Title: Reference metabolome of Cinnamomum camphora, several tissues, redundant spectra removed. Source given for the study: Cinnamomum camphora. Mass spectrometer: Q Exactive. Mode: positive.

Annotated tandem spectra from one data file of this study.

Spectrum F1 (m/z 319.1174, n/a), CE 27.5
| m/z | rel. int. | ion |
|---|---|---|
| 67.0550 | 5 | C5H7+ |
| 68.9978 | 3 |  |
| 79.0547 | 2 |  |
| 81.0706 | 2 |  |
| 91.0547 | 2 |  |
| 95.0495 | 8 | C6H7O+ |
| 119.0494 | 5 | C8H7O+ |
| 122.0365 | 3 |  |
| 123.0443 | 4 |  |
| 137.0597 | 40 | C8H9O2+ |
| 139.0392 | 2 |  |
| 141.0545 | 6 | C7H9O3+ |
| 147.0440 | 28 | C9H7O2+ |
| 153.0545 | 100 | C8H9O3+ |
| 179.0703 | 6 | C10H11O3+ |
ID: C17H19O6+; most likely C17H18O6 as [M+H]+. No structure assigned. Class: Flavonoids.
Candidates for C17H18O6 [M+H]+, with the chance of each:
  Epicatechin 5,3'-dimethyl ether, COc1cc(C2Oc3cc(O)cc(OC)c3CC2O)ccc1O, p=0.13
  Catechin 7,4'-dimethyl ether, COc1cc(O)c2c(c1)OC(c1ccc(OC)c(O)c1)C(O)C2, p=0.05
  other, p=0.82

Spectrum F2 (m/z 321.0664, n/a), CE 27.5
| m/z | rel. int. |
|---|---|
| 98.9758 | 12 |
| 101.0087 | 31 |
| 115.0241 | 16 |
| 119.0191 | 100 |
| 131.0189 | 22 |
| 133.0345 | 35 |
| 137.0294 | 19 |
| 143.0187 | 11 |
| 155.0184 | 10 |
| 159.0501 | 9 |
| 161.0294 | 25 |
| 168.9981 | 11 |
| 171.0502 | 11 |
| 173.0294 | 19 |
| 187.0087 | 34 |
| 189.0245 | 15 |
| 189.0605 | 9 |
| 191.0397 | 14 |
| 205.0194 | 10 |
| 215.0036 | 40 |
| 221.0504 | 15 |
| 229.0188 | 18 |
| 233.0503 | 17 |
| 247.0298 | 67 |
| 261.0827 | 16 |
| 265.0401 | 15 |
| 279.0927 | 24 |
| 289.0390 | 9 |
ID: No confident match or formula.

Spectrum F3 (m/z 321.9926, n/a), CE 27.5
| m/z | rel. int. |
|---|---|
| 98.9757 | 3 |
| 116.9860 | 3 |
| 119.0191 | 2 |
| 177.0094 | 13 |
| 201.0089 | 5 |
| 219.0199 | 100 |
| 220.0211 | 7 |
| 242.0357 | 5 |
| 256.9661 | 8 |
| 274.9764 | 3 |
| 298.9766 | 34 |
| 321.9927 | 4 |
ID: No annotation.

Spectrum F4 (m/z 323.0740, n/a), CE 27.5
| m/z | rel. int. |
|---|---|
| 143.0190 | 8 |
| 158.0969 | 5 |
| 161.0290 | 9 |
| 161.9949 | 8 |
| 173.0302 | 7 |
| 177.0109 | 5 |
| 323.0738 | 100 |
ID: No confident match or formula.

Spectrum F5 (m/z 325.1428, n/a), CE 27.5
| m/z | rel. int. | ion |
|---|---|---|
| 105.0703 | 10 | C8H9+ |
| 137.0597 | 60 | C8H9O2+ |
| 146.0360 | 17 | C9H6O2+• |
| 161.0598 | 100 | C10H9O2+ |
| 169.0648 | 8 | C12H9O+ |
| 190.0775 | 11 | C15H10+• |
| 201.0912 | 9 | C13H13O2+ |
| 205.1011 | 13 | C16H13+ |
| 207.0800 | 8 | C15H11O+ |
| 218.0728 | 11 | C16H10O+• |
| 232.0885 | 6 |  |
| 233.0957 | 30 | C17H13O+ loss of C3H8O3 |
| 234.1025 | 7 |  |
| 235.0756 | 11 | C16H11O2+ loss of C4H10O2 |
| 247.0747 | 6 | C17H11O2+ loss of C3H10O2 |
| 249.0552 | 7 |  |
| 249.0912 | 6 | C17H13O2+ loss of C3H8O2 |
| 250.0988 | 13 | C17H14O2+• |
| 261.0909 | 25 | C18H13O2+ loss of C2H8O2 |
| 262.0984 | 8 |  |
| 263.0702 | 7 | C17H11O3+ loss of C3H10O |
| 264.0777 | 8 |  |
| 265.1219 | 16 | C18H17O2+ loss of C2H4O2 |
| 278.0934 | 12 | C18H14O3+• |
| 293.1169 | 67 | C19H17O3+ loss of CH4O |
| 294.1237 | 8 |  |
| 310.1183 | 8 |  |
| 325.1431 | 81 | C20H21O4+ precursor |
ID: The ion is C20H21O4+.

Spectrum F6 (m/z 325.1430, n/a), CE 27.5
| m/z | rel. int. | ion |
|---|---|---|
| 91.0548 | 9 | C7H7+ |
| 117.0702 | 5 | C9H9+ |
| 131.0856 | 6 | C10H11+ |
| 145.0646 | 5 | C10H9O+ |
| 151.0751 | 14 | C9H11O2+ |
| 159.0803 | 9 | C11H11O+ |
| 172.0881 | 12 | C12H12O+• |
| 177.0910 | 5 | C11H13O2+ |
| 187.0753 | 6 | C12H11O2+ |
| 187.1115 | 13 | C13H15O+ |
| 200.0828 | 6 | C13H12O2+• |
| 209.0957 | 5 | C15H13O+ |
| 215.1062 | 6 | C14H15O2+ |
| 223.1114 | 7 | C16H15O+ |
| 225.0907 | 8 | C15H13O2+ |
| 239.1064 | 15 | C16H15O2+ loss of C4H6O2 |
| 240.1140 | 6 | C16H16O2+• |
| 251.1069 | 9 | C17H15O2+ loss of C3H6O2 |
| 255.1376 | 5 | C17H19O2+ loss of C3H2O2 |
| 265.1221 | 7 | C18H17O2+ loss of C2H4O2 |
| 267.1013 | 13 | C17H15O3+ loss of C3H6O |
| 268.1091 | 16 | C17H16O3+• |
| 282.1251 | 7 | C18H18O3+• |
| 283.1326 | 14 | C18H19O3+ loss of C2H2O |
| 294.1242 | 5 |  |
| 297.1483 | 9 | C19H21O3+ loss of CO |
| 307.1335 | 6 | C20H19O3+ loss of H2O |
| 325.1433 | 100 | C20H21O4+ precursor |
ID: The ion is C20H21O4+.

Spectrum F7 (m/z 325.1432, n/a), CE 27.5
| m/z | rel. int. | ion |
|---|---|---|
| 79.0548 | 7 | C6H7+ |
| 81.0706 | 5 | C6H9+ |
| 91.0548 | 8 | C7H7+ |
| 103.0546 | 19 | C8H7+ |
| 105.0702 | 56 | C8H9+ |
| 107.0492 | 5 | C7H7O+ |
| 115.0544 | 14 | C9H7+ |
| 118.0413 | 5 |  |
| 131.0490 | 9 | C9H7O+ |
| 133.0648 | 49 | C9H9O+ |
| 137.0597 | 19 | C8H9O2+ |
| 141.0698 | 11 | C11H9+ |
| 151.0755 | 5 | C9H11O2+ |
| 158.0723 | 5 |  |
| 161.0597 | 100 | C10H9O2+ |
| 163.0388 | 6 | C9H7O3+ |
| 163.0753 | 14 | C10H11O2+ |
| 164.0830 | 5 |  |
| 169.0645 | 13 | C12H9O+ |
| 173.0959 | 8 | C12H13O+ |
| 175.0753 | 6 | C11H11O2+ |
| 186.0674 | 25 | C12H10O2+• |
| 201.0908 | 43 | C13H13O2+ |
| 233.0959 | 6 | C17H13O+ loss of C3H8O3 |
| 261.0901 | 4 |  |
| 265.1222 | 5 | C18H17O2+ loss of C2H4O2 |
| 293.1167 | 10 | C19H17O3+ loss of CH4O |
| 325.1427 | 30 | C20H21O4+ precursor |
ID: The ion is C20H21O4+.

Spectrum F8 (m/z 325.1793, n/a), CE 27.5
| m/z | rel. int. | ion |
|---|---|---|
| 91.0547 | 8 | C7H7+ |
| 105.0701 | 5 | C8H9+ |
| 121.0650 | 4 | C8H9O+ |
| 129.0699 | 5 | C10H9+ |
| 131.0857 | 4 | C10H11+ |
| 146.0723 | 4 | C10H10O+• |
| 151.0752 | 34 | C9H11O2+ |
| 157.0647 | 4 | C11H9O+ |
| 159.0803 | 6 | C11H11O+ |
| 165.0910 | 7 | C10H13O2+ |
| 172.0880 | 16 | C12H12O+• |
| 177.0910 | 5 | C11H13O2+ |
| 181.0859 | 7 | C10H13O3+ |
| 187.1116 | 22 | C13H15O+ |
| 204.0776 | 9 | C12H12O3+• |
| 219.1004 | 16 |  |
| 235.1111 | 5 | C17H15O+ loss of C4H10O2 |
| 247.1115 | 15 | C18H15O+ loss of C3H10O2 |
| 253.1220 | 4 | C17H17O2+ loss of C4H8O |
| 262.1347 | 15 | C19H18O+• |
| 263.1064 | 9 | C18H15O2+ loss of C3H10O |
| 278.1298 | 11 | C19H18O2+• |
| 279.1376 | 7 | C19H19O2+ loss of C2H6O |
| 293.1532 | 20 | C20H21O2+ loss of CH4O |
| 294.1603 | 5 |  |
| 295.1335 | 5 | C19H19O3+ loss of C2H6 |
| 310.1555 | 5 |  |
| 325.1794 | 100 | C21H25O3+ precursor |
ID: The ion is C21H25O3+.

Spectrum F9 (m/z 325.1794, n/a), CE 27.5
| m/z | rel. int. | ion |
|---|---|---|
| 91.0547 | 14 | C7H7+ |
| 105.0702 | 12 | C8H9+ |
| 121.0652 | 8 | C8H9O+ |
| 129.0699 | 11 | C10H9+ |
| 131.0856 | 8 | C10H11+ |
| 135.0445 | 8 | C8H7O2+ |
| 135.0804 | 47 | C9H11O+ |
| 136.0519 | 18 | C8H8O2+• |
| 151.0753 | 71 | C9H11O2+ |
| 157.0647 | 12 | C11H9O+ |
| 159.0806 | 12 | C11H11O+ |
| 161.0963 | 9 | C11H13O+ |
| 165.0911 | 14 | C10H13O2+ |
| 172.0881 | 68 | C12H12O+• |
| 187.1117 | 62 | C13H15O+ |
| 203.1061 | 17 | C13H15O2+ |
| 235.1115 | 10 | C17H15O+ loss of C4H10O2 |
| 247.1120 | 20 | C18H15O+ loss of C3H10O2 |
| 261.1260 | 8 |  |
| 262.1346 | 16 | C19H18O+• |
| 263.1062 | 13 | C18H15O2+ loss of C3H10O |
| 278.1295 | 18 | C19H18O2+• |
| 279.1374 | 9 | C19H19O2+ loss of C2H6O |
| 281.1172 | 19 | C18H17O3+ loss of C3H8 |
| 293.1533 | 33 | C20H21O2+ loss of CH4O |
| 294.1606 | 10 |  |
| 296.1411 | 10 | C19H20O3+• |
| 325.1794 | 100 | C21H25O3+ precursor |
ID: The ion is C21H25O3+.

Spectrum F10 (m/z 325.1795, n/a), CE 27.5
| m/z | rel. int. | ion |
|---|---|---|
| 91.0547 | 23 | C7H7+ |
| 105.0703 | 8 | C8H9+ |
| 107.0495 | 10 | C7H7O+ |
| 115.0545 | 8 | C9H7+ |
| 117.0702 | 11 | C9H9+ |
| 121.0649 | 24 | C8H9O+ |
| 129.0699 | 21 | C10H9+ |
| 131.0491 | 9 | C9H7O+ |
| 131.0856 | 20 | C10H11+ |
| 135.0805 | 8 | C9H11O+ |
| 136.0518 | 17 | C8H8O2+• |
| 144.0569 | 12 | C10H8O+• |
| 145.0646 | 13 | C10H9O+ |
| 146.0725 | 21 | C10H10O+• |
| 150.0674 | 9 |  |
| 151.0753 | 100 | C9H11O2+ |
| 157.0649 | 14 | C11H9O+ |
| 158.0726 | 10 | C11H10O+• |
| 159.0804 | 28 | C11H11O+ |
| 161.0960 | 22 | C11H13O+ |
| 162.0678 | 8 |  |
| 165.0910 | 30 | C10H13O2+ |
| 171.0805 | 7 | C12H11O+ |
| 172.0882 | 85 | C12H12O+• |
| 177.0909 | 21 | C11H13O2+ |
| 187.1116 | 96 | C13H15O+ |
| 191.1072 | 11 | C12H15O2+ |
| 325.1794 | 40 | C21H25O3+ precursor |
ID: The ion is C21H25O3+.

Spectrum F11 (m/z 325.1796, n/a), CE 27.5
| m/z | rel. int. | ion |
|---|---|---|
| 59.0500 | 7 | C3H7O+ |
| 91.0547 | 6 | C7H7+ |
| 107.0496 | 6 | C7H7O+ |
| 129.0701 | 6 | C10H9+ |
| 135.0439 | 6 | C8H7O2+ |
| 151.0753 | 40 | C9H11O2+ |
| 155.0856 | 7 | C12H11+ |
| 165.0912 | 6 | C10H13O2+ |
| 172.0881 | 10 | C12H12O+• |
| 181.0860 | 8 | C10H13O3+ |
| 187.1116 | 27 | C13H15O+ |
| 189.0907 | 5 | C12H13O2+ |
| 203.1065 | 4 | C13H15O2+ |
| 215.1062 | 4 | C14H15O2+ |
| 233.0964 | 6 |  |
| 235.1112 | 6 | C17H15O+ loss of C4H10O2 |
| 247.1115 | 17 | C18H15O+ loss of C3H10O2 |
| 249.0908 | 4 |  |
| 253.1216 | 4 | C17H17O2+ loss of C4H8O |
| 261.1280 | 5 | C19H17O+ loss of C2H8O2 |
| 262.1350 | 15 | C19H18O+• |
| 263.1061 | 12 | C18H15O2+ loss of C3H10O |
| 278.1296 | 10 | C19H18O2+• |
| 279.1370 | 7 |  |
| 281.1163 | 4 |  |
| 293.1530 | 14 | C20H21O2+ loss of CH4O |
| 295.1319 | 5 |  |
| 325.1790 | 100 | C21H25O3+ precursor |
ID: The ion is C21H25O3+.

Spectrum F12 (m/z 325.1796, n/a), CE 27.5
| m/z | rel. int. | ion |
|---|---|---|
| 91.0547 | 9 | C7H7+ |
| 105.0702 | 7 | C8H9+ |
| 107.0496 | 8 | C7H7O+ |
| 121.0653 | 5 | C8H9O+ |
| 129.0698 | 11 | C10H9+ |
| 136.0522 | 8 | C8H8O2+• |
| 146.0723 | 5 |  |
| 147.0803 | 7 | C10H11O+ |
| 150.0677 | 6 |  |
| 151.0753 | 70 | C9H11O2+ |
| 155.0856 | 8 | C12H11+ |
| 157.0650 | 5 | C11H9O+ |
| 159.0804 | 7 | C11H11O+ |
| 165.0911 | 28 | C10H13O2+ |
| 172.0882 | 25 | C12H12O+• |
| 187.1117 | 39 | C13H15O+ |
| 235.1123 | 6 | C17H15O+ loss of C4H10O2 |
| 247.1119 | 15 | C18H15O+ loss of C3H10O2 |
| 261.1278 | 6 | C19H17O+ loss of C2H8O2 |
| 262.1352 | 15 | C19H18O+• |
| 263.1067 | 11 | C18H15O2+ loss of C3H10O |
| 278.1294 | 11 | C19H18O2+• |
| 279.1374 | 7 | C19H19O2+ loss of C2H6O |
| 281.1163 | 5 |  |
| 293.1529 | 20 | C20H21O2+ loss of CH4O |
| 294.1590 | 5 |  |
| 295.1331 | 8 | C19H19O3+ loss of C2H6 |
| 325.1795 | 100 | C21H25O3+ precursor |
ID: The ion is C21H25O3+.

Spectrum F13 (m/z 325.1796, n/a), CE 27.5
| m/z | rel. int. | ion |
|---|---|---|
| 57.0345 | 8 | C3H5O+ |
| 91.0547 | 34 | C7H7+ |
| 105.0701 | 12 | C8H9+ |
| 107.0492 | 10 | C7H7O+ |
| 115.0546 | 9 | C9H7+ |
| 117.0701 | 15 | C9H9+ |
| 121.0649 | 26 | C8H9O+ |
| 129.0699 | 23 | C10H9+ |
| 131.0488 | 10 | C9H7O+ |
| 131.0856 | 40 | C10H11+ |
| 136.0520 | 16 | C8H8O2+• |
| 144.0568 | 10 |  |
| 145.0643 | 15 | C10H9O+ |
| 146.0727 | 23 | C10H10O+• |
| 151.0753 | 72 | C9H11O2+ |
| 157.0645 | 18 | C11H9O+ |
| 158.0727 | 12 | C11H10O+• |
| 159.0805 | 45 | C11H11O+ |
| 161.0960 | 36 | C11H13O+ |
| 162.0674 | 14 | C10H10O2+• |
| 165.0911 | 14 | C10H13O2+ |
| 172.0881 | 96 | C12H12O+• |
| 177.0909 | 28 | C11H13O2+ |
| 187.1116 | 100 | C13H15O+ |
| 191.1064 | 11 | C12H15O2+ |
| 265.1228 | 11 | C18H17O2+ loss of C3H8O |
| 294.1609 | 17 | C20H22O2+• |
| 325.1796 | 50 | C21H25O3+ precursor |
ID: The ion is C21H25O3+.

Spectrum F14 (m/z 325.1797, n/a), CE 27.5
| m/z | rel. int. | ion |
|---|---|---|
| 91.0548 | 31 | C7H7+ |
| 105.0702 | 9 | C8H9+ |
| 107.0497 | 11 | C7H7O+ |
| 115.0543 | 11 | C9H7+ |
| 116.0622 | 8 |  |
| 117.0699 | 15 | C9H9+ |
| 121.0649 | 26 | C8H9O+ |
| 129.0698 | 22 | C10H9+ |
| 131.0492 | 10 | C9H7O+ |
| 131.0854 | 36 | C10H11+ |
| 136.0520 | 15 | C8H8O2+• |
| 144.0567 | 15 | C10H8O+• |
| 145.0647 | 14 | C10H9O+ |
| 146.0726 | 24 | C10H10O+• |
| 151.0753 | 69 | C9H11O2+ |
| 157.0648 | 16 | C11H9O+ |
| 158.0730 | 13 | C11H10O+• |
| 159.0804 | 33 | C11H11O+ |
| 160.0883 | 6 |  |
| 161.0959 | 35 | C11H13O+ |
| 162.0673 | 12 | C10H10O2+• |
| 165.0909 | 19 | C10H13O2+ |
| 171.0804 | 9 | C12H11O+ |
| 172.0882 | 100 | C12H12O+• |
| 177.0909 | 29 | C11H13O2+ |
| 187.1117 | 89 | C13H15O+ |
| 191.1067 | 12 | C12H15O2+ |
| 325.1796 | 41 | C21H25O3+ precursor |
ID: The ion is C21H25O3+.

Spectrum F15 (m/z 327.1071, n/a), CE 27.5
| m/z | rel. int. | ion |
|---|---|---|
| 53.0394 | 4 |  |
| 67.0549 | 3 |  |
| 69.0342 | 8 | C4H5O+ |
| 79.0548 | 6 | C6H7+ |
| 81.0341 | 17 | C5H5O+ |
| 81.0705 | 5 | C6H9+ |
| 85.0289 | 6 | C4H5O2+ |
| 91.0549 | 3 |  |
| 94.0418 | 3 |  |
| 95.0497 | 3 |  |
| 95.0859 | 3 |  |
| 98.9845 | 56 |  |
| 99.0445 | 2 |  |
| 109.0287 | 8 | C6H5O2+ |
| 109.0650 | 4 | C7H9O+ |
| 109.1013 | 3 |  |
| 122.0366 | 3 |  |
| 124.0520 | 5 |  |
| 137.0596 | 6 | C8H9O2+ |
| 137.0962 | 2 |  |
| 139.0753 | 12 | C8H11O2+ |
| 155.0700 | 6 | C8H11O3+ |
| 165.0546 | 100 | C9H9O3+ |
| 165.0906 | 2 |  |
| 174.9922 | 7 |  |
| 177.0905 | 2 |  |
| 183.0653 | 7 | C9H11O4+ |
| 309.0956 | 11 |  |
ID: The ion is C15H19O8+.

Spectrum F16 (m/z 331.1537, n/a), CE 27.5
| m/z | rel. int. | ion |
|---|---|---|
| 91.0547 | 33 | C7H7+ |
| 98.9846 | 17 |  |
| 119.0493 | 20 | C8H7O+ |
| 121.0650 | 13 | C8H9O+ |
| 129.0700 | 20 | C10H9+ |
| 137.0597 | 94 | C8H9O2+ |
| 149.0597 | 13 | C9H9O2+ |
| 151.0753 | 100 | C9H11O2+ |
| 157.0646 | 17 | C11H9O+ |
| 161.0597 | 16 | C10H9O2+ |
| 163.0754 | 22 | C10H11O2+ |
| 165.0700 | 18 | C13H9+ |
| 167.0854 | 19 | C13H11+ |
| 189.0911 | 34 | C12H13O2+ |
| 193.1008 | 11 | C15H13+ |
| 195.0804 | 32 | C14H11O+ |
| 210.0676 | 14 | C14H10O2+• |
| 221.0603 | 13 |  |
| 221.0959 | 13 | C16H13O+ |
| 223.0746 | 12 |  |
| 225.0913 | 17 | C15H13O2+ |
| 227.1064 | 29 | C15H15O2+ |
| 253.0856 | 20 | C16H13O3+ loss of C3H10O2 |
| 253.1223 | 17 | C17H17O2+ loss of C2H6O3 |
| 255.1015 | 34 | C16H15O3+ loss of C3H8O2 |
| 285.1117 | 23 | C17H17O4+ loss of C2H6O |
| 287.1277 | 49 | C17H19O4+ loss of C2H4O |
| 313.1432 | 11 | C19H21O4+ loss of H2O |
ID: The ion is C19H23O5+.

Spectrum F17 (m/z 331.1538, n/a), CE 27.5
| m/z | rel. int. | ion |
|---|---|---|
| 91.0547 | 37 | C7H7+ |
| 98.9846 | 26 |  |
| 119.0494 | 24 | C8H7O+ |
| 122.0363 | 11 | C7H6O2+• |
| 129.0701 | 21 | C10H9+ |
| 137.0597 | 99 | C8H9O2+ |
| 149.0598 | 17 | C9H9O2+ |
| 151.0753 | 100 | C9H11O2+ |
| 157.0647 | 17 | C11H9O+ |
| 161.0598 | 16 | C10H9O2+ |
| 163.0753 | 26 | C10H11O2+ |
| 165.0697 | 20 | C13H9+ |
| 167.0853 | 19 | C13H11+ |
| 189.0909 | 36 | C12H13O2+ |
| 193.1017 | 10 | C15H13+ |
| 195.0804 | 29 | C14H11O+ |
| 210.0673 | 15 | C14H10O2+• |
| 221.0601 | 11 |  |
| 221.0955 | 14 | C16H13O+ |
| 223.0753 | 12 |  |
| 225.0904 | 13 | C15H13O2+ |
| 227.1066 | 33 | C15H15O2+ |
| 253.0860 | 18 | C16H13O3+ loss of C3H10O2 |
| 253.1224 | 16 | C17H17O2+ loss of C2H6O3 |
| 255.1013 | 35 | C16H15O3+ loss of C3H8O2 |
| 285.1118 | 26 | C17H17O4+ loss of C2H6O |
| 287.1274 | 47 | C17H19O4+ loss of C2H4O |
| 313.1432 | 17 | C19H21O4+ loss of H2O |
ID: The ion is C19H23O5+.

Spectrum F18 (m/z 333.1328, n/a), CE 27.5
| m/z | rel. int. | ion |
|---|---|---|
| 79.0549 | 3 |  |
| 91.0547 | 5 | C7H7+ |
| 94.0417 | 3 |  |
| 109.0650 | 15 | C7H9O+ |
| 119.0493 | 7 | C8H7O+ |
| 122.0362 | 3 |  |
| 137.0596 | 53 | C8H9O2+ |
| 139.0752 | 3 |  |
| 147.0439 | 43 | C9H7O2+ |
| 155.0702 | 7 | C8H11O3+ |
| 167.0701 | 100 | C9H11O3+ |
| 179.0700 | 11 | C10H11O3+ |
| 333.1315 | 3 | C18H21O6+ precursor |
ID: The ion is C18H21O6+.

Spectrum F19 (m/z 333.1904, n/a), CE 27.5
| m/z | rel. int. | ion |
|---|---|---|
| 55.0550 | 25 | C4H7+ |
| 69.0341 | 27 | C4H5O+ |
| 71.0497 | 61 | C4H7O+ |
| 81.0704 | 52 | C6H9+ |
| 85.0290 | 86 | C4H5O2+ |
| 91.0546 | 31 | C7H7+ |
| 93.0703 | 44 | C7H9+ |
| 95.0859 | 23 | C7H11+ |
| 97.0291 | 44 | C5H5O2+ |
| 98.9845 | 33 |  |
| 105.0700 | 34 | C8H9+ |
| 107.0857 | 51 | C8H11+ |
| 119.0856 | 26 | C9H11+ |
| 123.0441 | 38 | C7H7O2+ |
| 131.0857 | 24 | C10H11+ |
| 135.1167 | 35 | C10H15+ |
| 137.0596 | 19 | C8H9O2+ |
| 138.0911 | 19 |  |
| 139.0388 | 100 | C7H7O3+ |
| 141.1276 | 22 | C9H17O+ |
| 145.1014 | 21 | C11H13+ |
| 147.0806 | 33 | C10H11O+ |
| 153.1272 | 85 | C10H17O+ |
| 163.0389 | 26 | C9H7O3+ |
| 165.1273 | 27 | C11H17O+ |
| 167.0703 | 23 | C9H11O3+ |
| 174.1125 | 20 |  |
| 297.1774 | 21 |  |
ID: C16H29O7+; most likely C16H28O7 as [M+H]+. No structure assigned.

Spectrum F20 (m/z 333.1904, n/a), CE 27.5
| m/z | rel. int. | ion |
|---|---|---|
| 55.0550 | 31 | C4H7+ |
| 57.0707 | 20 | C4H9+ |
| 69.0342 | 24 | C4H5O+ |
| 69.0706 | 27 | C5H9+ |
| 71.0501 | 65 | C4H7O+ |
| 79.0549 | 31 | C6H7+ |
| 81.0704 | 38 | C6H9+ |
| 85.0291 | 100 | C4H5O2+ |
| 91.0549 | 33 | C7H7+ |
| 93.0702 | 62 | C7H9+ |
| 95.0860 | 33 | C7H11+ |
| 97.0289 | 19 | C5H5O2+ |
| 105.0698 | 65 | C8H9+ |
| 107.0856 | 59 | C8H11+ |
| 119.0857 | 46 | C9H11+ |
| 121.0649 | 32 | C8H9O+ |
| 131.0852 | 30 | C10H11+ |
| 135.1168 | 41 | C10H15+ |
| 137.0597 | 47 | C8H9O2+ |
| 145.1011 | 22 | C11H13+ |
| 147.0803 | 31 | C10H11O+ |
| 153.1274 | 80 | C10H17O+ |
| 165.1270 | 76 | C11H17O+ |
| 167.0706 | 49 | C9H11O3+ |
| 177.1279 | 24 | C12H17O+ |
| 287.0912 | 81 |  |
| 301.1070 | 23 |  |
| 315.1797 | 21 | C16H27O6+ loss of H2O |
ID: C16H29O7+; most likely C16H28O7 as [M+H]+. No structure assigned.

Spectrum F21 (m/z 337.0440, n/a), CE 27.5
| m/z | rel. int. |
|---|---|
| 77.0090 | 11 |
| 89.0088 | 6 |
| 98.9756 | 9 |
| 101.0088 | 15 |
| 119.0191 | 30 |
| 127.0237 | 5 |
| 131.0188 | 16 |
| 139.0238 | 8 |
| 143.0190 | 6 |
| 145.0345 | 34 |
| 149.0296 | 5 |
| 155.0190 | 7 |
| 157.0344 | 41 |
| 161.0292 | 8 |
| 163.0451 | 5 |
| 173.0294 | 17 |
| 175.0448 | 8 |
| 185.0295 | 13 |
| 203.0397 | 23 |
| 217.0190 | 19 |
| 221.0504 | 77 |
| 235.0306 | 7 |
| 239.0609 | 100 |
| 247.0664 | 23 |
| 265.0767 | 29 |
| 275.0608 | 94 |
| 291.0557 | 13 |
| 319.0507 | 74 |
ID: Unassigned.

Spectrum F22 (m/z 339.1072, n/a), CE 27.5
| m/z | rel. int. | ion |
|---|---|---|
| 53.0394 | 2 |  |
| 69.0342 | 6 | C4H5O+ |
| 81.0341 | 17 | C5H5O+ |
| 85.0290 | 5 | C4H5O2+ |
| 89.0391 | 7 | C7H5+ |
| 99.0442 | 2 |  |
| 109.0287 | 6 | C6H5O2+ |
| 117.0337 | 25 | C8H5O+ |
| 127.0389 | 2 |  |
| 134.0365 | 3 |  |
| 145.0283 | 55 | C9H5O2+ |
| 149.0597 | 8 | C9H9O2+ |
| 177.0546 | 100 | C10H9O3+ |
| 178.0572 | 2 |  |
| 195.0654 | 3 |  |
| 321.0966 | 18 | C16H17O7+ loss of H2O |
ID: The ion is C16H19O8+. Class: Cinnamic acids and derivatives.
